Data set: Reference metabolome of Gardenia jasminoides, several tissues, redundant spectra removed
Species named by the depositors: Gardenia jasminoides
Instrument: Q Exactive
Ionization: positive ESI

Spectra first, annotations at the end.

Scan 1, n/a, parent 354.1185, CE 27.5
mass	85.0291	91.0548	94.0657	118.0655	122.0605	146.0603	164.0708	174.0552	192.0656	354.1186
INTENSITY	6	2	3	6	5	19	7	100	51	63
ion	C4H5O2+	-	-	C8H8N+	C7H8NO+	C9H8NO+	C9H10NO2+ (C7H10O6 lost)	C10H8NO2+ (C6H12O6 lost)	C10H10NO3+ (C6H10O5 lost)	C16H20NO8+ precursor
Scan 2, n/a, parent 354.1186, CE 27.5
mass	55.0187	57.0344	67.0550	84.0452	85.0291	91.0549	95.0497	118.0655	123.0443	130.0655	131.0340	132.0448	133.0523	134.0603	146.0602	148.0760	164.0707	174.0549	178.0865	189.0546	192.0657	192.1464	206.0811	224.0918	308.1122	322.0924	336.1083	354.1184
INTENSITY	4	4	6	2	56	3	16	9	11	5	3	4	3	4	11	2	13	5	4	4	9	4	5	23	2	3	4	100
ion	C3H3O+	C3H5O+	C5H7+	C4H6NO+	C4H5O2+	C7H7+	C6H7O+	C8H8N+	C7H7O2+	C9H8N+	C5H7O4+	C8H6NO+	-	C8H8NO+	C9H8NO+	C9H10NO+	C9H10NO2+ (C7H10O6 lost)	C10H8NO2+ (C6H12O6 lost)	C10H12NO2+ (C6H8O6 lost)	C11H9O3+ (C5H11NO5 lost)	C10H10NO3+ (C6H10O5 lost)	-	C11H12NO3+ (C5H8O5 lost)	C11H14NO4+ (C5H6O4 lost)	-	C15H16NO7+ (CH4O lost)	C16H18NO7+ (H2O lost)	C16H20NO8+ precursor
Scan 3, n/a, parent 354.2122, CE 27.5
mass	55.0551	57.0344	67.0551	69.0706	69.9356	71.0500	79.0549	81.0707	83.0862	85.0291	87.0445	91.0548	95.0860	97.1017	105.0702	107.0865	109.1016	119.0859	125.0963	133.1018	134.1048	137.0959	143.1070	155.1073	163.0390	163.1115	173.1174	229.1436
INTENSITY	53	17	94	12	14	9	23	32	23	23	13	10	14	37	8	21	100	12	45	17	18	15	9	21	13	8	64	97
ion	C4H7+	C3H5O+	C5H7+	C5H9+	-	C4H7O+	C6H7+	C6H9+	C6H11+	C4H5O2+	C4H7O2+	C7H7+	C7H11+	C7H13+	C8H9+	C8H11+	C8H13+	C9H11+	C8H13O+	C10H13+	-	C9H13O+	C8H15O2+	C9H15O2+ (C6H17NO6 lost)	C9H7O3+ (C6H25NO5 lost)	C11H15O+ (C4H17NO7 lost)	C9H17O3+ (C6H15NO5 lost)	C12H21O4+ (C3H11NO4 lost)
Scan 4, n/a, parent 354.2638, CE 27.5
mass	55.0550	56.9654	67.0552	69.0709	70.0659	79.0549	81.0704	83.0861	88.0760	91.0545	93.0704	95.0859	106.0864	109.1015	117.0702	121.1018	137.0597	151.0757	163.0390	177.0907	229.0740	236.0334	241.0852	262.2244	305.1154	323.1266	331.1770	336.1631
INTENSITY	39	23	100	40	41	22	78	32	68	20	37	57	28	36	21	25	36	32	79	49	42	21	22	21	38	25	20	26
ion	C4H7+	-	C5H7+	C5H9+	-	C6H7+	C6H9+	C6H11+	-	C7H7+	C7H9+	C7H11+	-	C8H13+	C9H9+	C9H13+	C8H9O2+	C9H11O2+	C9H7O3+ (C11H29NO lost)	C11H13O2+ (C9H23NO2 lost)	-	-	-	-	-	-	-	-
Scan 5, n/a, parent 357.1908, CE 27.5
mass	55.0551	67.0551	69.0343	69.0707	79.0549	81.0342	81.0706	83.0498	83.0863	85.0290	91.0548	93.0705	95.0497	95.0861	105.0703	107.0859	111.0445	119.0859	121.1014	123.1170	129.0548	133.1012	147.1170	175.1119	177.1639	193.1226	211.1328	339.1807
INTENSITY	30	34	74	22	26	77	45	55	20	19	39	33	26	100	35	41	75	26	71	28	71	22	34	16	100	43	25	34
ion	C4H7+	C5H7+	C4H5O+	C5H9+	C6H7+	C5H5O+	C6H9+	C5H7O+	C6H11+	C4H5O2+	C7H7+	C7H9+	C6H7O+	C7H11+	C8H9+	C8H11+	C6H7O2+	C9H11+	C9H13+	C9H15+	C6H9O3+	C10H13+	C11H15+	C12H15O+ (C6H14O6 lost)	C13H21+ (C5H8O7 lost)	C12H17O2+ (C6H12O5 lost)	C12H19O3+ (C6H10O4 lost)	C18H27O6+ (H2O lost)
Scan 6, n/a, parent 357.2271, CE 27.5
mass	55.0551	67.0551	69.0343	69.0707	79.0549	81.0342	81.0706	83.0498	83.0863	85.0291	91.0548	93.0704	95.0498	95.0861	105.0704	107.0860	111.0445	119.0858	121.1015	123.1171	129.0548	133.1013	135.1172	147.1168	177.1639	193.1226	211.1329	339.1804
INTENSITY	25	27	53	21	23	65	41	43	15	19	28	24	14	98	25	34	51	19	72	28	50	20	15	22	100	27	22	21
ion	C4H7+	C5H7+	C4H5O+	C5H9+	C6H7+	C5H5O+	C6H9+	C5H7O+	C6H11+	C4H5O2+	C7H7+	C7H9+	C6H7O+	C7H11+	C8H9+	C8H11+	C6H7O2+	C9H11+	C9H13+	C9H15+	C6H9O3+	C10H13+	C10H15+	C11H15+	C13H21+ (C6H12O6 lost)	C12H17O2+ (C7H16O4 lost)	C12H19O3+ (C7H14O3 lost)	-
Scan 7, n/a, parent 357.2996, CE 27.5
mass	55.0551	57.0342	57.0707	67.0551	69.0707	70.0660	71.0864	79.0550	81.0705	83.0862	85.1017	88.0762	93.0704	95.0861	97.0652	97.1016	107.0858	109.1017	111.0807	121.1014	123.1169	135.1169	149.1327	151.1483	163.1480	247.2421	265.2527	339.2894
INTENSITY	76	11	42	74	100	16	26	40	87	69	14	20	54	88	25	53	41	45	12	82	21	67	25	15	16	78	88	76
ion	C4H7+	C3H5O+	C4H9+	C5H7+	C5H9+	-	C5H11+	C6H7+	C6H9+	C6H11+	C6H13+	-	C7H9+	C7H11+	C6H9O+	C7H13+	C8H11+	C8H13+	C7H11O+	C9H13+	C9H15+	C10H15+	C11H17+	C11H19+	C12H19+ (C9H22O4 lost)	C18H31+ (C3H10O4 lost)	C18H33O+ (C3H8O3 lost)	C21H39O3+ (H2O lost)
Scan 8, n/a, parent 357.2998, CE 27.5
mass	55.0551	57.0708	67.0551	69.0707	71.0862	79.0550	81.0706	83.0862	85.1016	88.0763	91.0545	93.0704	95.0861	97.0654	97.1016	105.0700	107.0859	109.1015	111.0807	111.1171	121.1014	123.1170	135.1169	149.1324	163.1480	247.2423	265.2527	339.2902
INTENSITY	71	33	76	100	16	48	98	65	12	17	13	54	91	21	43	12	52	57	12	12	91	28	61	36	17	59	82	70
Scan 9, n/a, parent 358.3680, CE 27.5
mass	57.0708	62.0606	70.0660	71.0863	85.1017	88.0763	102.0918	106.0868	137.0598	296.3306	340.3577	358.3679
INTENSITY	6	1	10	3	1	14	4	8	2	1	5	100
ion	C4H9+	-	-	C5H11+	C6H13+	-	-	-	-	-	C22H46NO+ (H2O lost)	C22H48NO2+ precursor
Scan 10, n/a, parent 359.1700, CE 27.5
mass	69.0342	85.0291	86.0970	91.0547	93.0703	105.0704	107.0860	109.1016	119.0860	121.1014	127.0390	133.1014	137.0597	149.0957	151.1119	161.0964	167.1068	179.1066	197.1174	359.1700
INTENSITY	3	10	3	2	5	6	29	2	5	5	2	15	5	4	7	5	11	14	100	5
ion	-	C4H5O2+	-	-	C7H9+	C8H9+	C8H11+	-	C9H11+	C9H13+	-	C10H13+	C8H9O2+	-	C10H15O+	C11H13O+ (C6H14O7 lost)	C10H15O2+ (C7H12O6 lost)	C11H15O2+ (C6H12O6 lost)	C11H17O3+ (C6H10O5 lost)	C17H27O8+ precursor
Scan 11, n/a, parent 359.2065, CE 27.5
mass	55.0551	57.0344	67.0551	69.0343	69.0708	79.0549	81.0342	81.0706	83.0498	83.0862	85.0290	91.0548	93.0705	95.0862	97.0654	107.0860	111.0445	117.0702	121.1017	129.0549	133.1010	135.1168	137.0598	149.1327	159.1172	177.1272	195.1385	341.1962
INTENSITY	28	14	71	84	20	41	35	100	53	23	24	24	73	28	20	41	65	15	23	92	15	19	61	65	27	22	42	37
ion	C4H7+	C3H5O+	C5H7+	C4H5O+	C5H9+	C6H7+	C5H5O+	C6H9+	C5H7O+	C6H11+	C4H5O2+	C7H7+	C7H9+	C7H11+	C6H9O+	C8H11+	C6H7O2+	C9H9+	C9H13+	C6H9O3+	C10H13+	C10H15+	C8H9O2+	C11H17+	C12H15+	C12H17O+ (C6H14O6 lost)	C12H19O2+ (C6H12O5 lost)	C18H29O6+ (H2O lost)
Scan 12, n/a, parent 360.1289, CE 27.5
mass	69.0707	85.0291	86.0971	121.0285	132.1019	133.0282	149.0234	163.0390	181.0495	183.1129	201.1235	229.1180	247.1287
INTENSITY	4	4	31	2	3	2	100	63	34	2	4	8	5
ion	-	C4H5O2+	-	-	-	-	C8H5O3+	C9H7O3+ (C6H15NO6 lost)	C9H9O4+ (C6H13NO5 lost)	-	-	-	-

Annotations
1 (354.1185): Ion formula C16H20NO8+; adduct and structure open.
2 (354.1186): Ion formula C16H20NO8+; adduct and structure open.
3 (354.2122): Ion C15H32NO8+, likely [M+NH4]+ of C15H28O8; structure open.
4 (354.2638): Ion formula C20H36NO4+; adduct and structure open.
5 (357.1908): Ion formula C18H29O7+; adduct and structure open.
6 (357.2271): Ion formula C19H33O6+; adduct and structure open. Estimated probability 1.00.
7 (357.2996): Lipid MG 18:1 (C21H40O4, [M+H]+), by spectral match. Double-bond position and branching are not determined.
8 (357.2998): Unknown.
9 (358.3680): Ion formula C22H48NO2+; adduct and structure open.
10 (359.1700): Ion C17H27O8+, likely [M+H]+ of C17H26O8; structure open. Estimated probability 0.99.
11 (359.2065): Ion formula C18H31O7+; adduct and structure open. Estimated probability 0.90.
12 (360.1289): Ion formula C15H22NO9+; adduct and structure open. Estimated probability 1.00.
